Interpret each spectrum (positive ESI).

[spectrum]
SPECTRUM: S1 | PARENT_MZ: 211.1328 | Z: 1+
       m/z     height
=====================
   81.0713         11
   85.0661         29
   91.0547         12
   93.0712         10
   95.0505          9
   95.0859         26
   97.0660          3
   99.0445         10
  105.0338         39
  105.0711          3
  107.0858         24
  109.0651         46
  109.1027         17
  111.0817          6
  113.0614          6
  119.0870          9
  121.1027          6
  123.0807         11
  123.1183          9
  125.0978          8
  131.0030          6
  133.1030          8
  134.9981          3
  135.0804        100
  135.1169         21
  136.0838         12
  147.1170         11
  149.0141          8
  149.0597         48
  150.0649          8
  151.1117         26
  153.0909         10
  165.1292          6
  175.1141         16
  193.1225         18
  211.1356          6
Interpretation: Ion formula C12H19O3+; adduct and structure open. RT 3.3 min.
Peak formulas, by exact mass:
  91.0547: C7H7+ (loss of C5H12O3)
  95.0859: C7H11+ (loss of C5H8O3)
  99.0445: C5H7O2+ (loss of C7H12O)
  105.0338: C7H5O+ (loss of C5H14O2)
  107.0858: C8H11+ (loss of C4H8O3)
  109.0651: C7H9O+ (loss of C5H10O2)
  111.0817: C7H11O+ (loss of C5H8O2)
  123.0807: C8H11O+ (loss of C4H8O2)
  135.0804: C9H11O+ (loss of C3H8O2)
  135.1169: C10H15+ (loss of C2H4O3)
  147.1170: C11H15+ (loss of CH2O2 + H2O)
  149.0597: C9H9O2+ (loss of C3H10O)
  151.1117: C10H15O+ (loss of C2H4O2)
  153.0909: C9H13O2+ (loss of C3H6O)
  193.1225: C12H17O2+ (loss of H2O)
  211.1356: C12H19O3+ precursor

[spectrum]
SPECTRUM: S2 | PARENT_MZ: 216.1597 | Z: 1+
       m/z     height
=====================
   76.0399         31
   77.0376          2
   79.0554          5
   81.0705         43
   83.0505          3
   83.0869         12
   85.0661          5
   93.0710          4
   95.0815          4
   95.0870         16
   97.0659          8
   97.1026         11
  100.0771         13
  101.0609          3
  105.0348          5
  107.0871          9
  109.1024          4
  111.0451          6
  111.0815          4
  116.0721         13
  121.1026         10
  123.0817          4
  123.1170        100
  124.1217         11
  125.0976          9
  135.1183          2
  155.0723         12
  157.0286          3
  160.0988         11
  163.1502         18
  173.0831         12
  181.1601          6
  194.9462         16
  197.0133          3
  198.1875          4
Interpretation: Likely formula C11H21NO3 ([M+H]+, ion C11H22NO3+). RT 3.5 min.
Peak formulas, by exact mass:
  76.0399: C2H6NO2+ (loss of C9H16O)
  79.0554: C6H7+ (loss of C5H15NO3)
  81.0705: C6H9+ (loss of C5H13NO3)
  93.0710: C7H9+ (loss of C4H13NO3)
  97.0659: C6H9O+ (loss of C5H13NO2)
  109.1024: C8H13+ (loss of C3H9NO3)
  111.0451: C6H7O2+ (loss of C5H15NO)
  111.0815: C7H11O+ (loss of C4H11NO2)
  123.0817: C8H11O+ (loss of C3H11NO2)
  123.1170: C9H15+ (loss of C2H7NO3)

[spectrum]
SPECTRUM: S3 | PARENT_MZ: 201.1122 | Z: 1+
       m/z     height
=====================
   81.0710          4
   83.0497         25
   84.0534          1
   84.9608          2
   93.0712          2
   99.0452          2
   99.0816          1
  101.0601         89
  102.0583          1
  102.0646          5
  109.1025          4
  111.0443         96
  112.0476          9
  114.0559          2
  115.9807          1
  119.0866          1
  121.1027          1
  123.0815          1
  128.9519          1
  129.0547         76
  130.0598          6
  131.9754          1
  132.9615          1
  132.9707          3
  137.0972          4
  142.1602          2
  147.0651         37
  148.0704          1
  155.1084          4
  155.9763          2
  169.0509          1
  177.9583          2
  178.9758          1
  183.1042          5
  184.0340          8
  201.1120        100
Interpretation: Ion formula C10H17O4+; adduct and structure open. RT 3.2 min.
Peak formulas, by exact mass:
  83.0497: C5H7O+ (loss of C5H10O3)
  101.0601: C5H9O2+ (loss of C5H8O2)
  109.1025: C8H13+ (loss of C2H4O4)
  111.0443: C6H7O2+ (loss of C4H10O2)
  129.0547: C6H9O3+ (loss of C4H8O)
  137.0972: C9H13O+ (loss of CH2O2 + H2O)
  147.0651: C6H11O4+ (loss of C4H6)
  201.1120: C10H17O4+ precursor

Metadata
Study organism: Bike
Acquired on: Q Exactive
Preparation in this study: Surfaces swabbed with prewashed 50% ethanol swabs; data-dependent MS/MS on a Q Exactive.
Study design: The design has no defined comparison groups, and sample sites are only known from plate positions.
Material: swab of bike, helmet or lock surface
Setting: bike and helmet surfaces
Extract: 50% ethanol swab
Title: Wide MS Course Human Habitat Group 1
MassIVE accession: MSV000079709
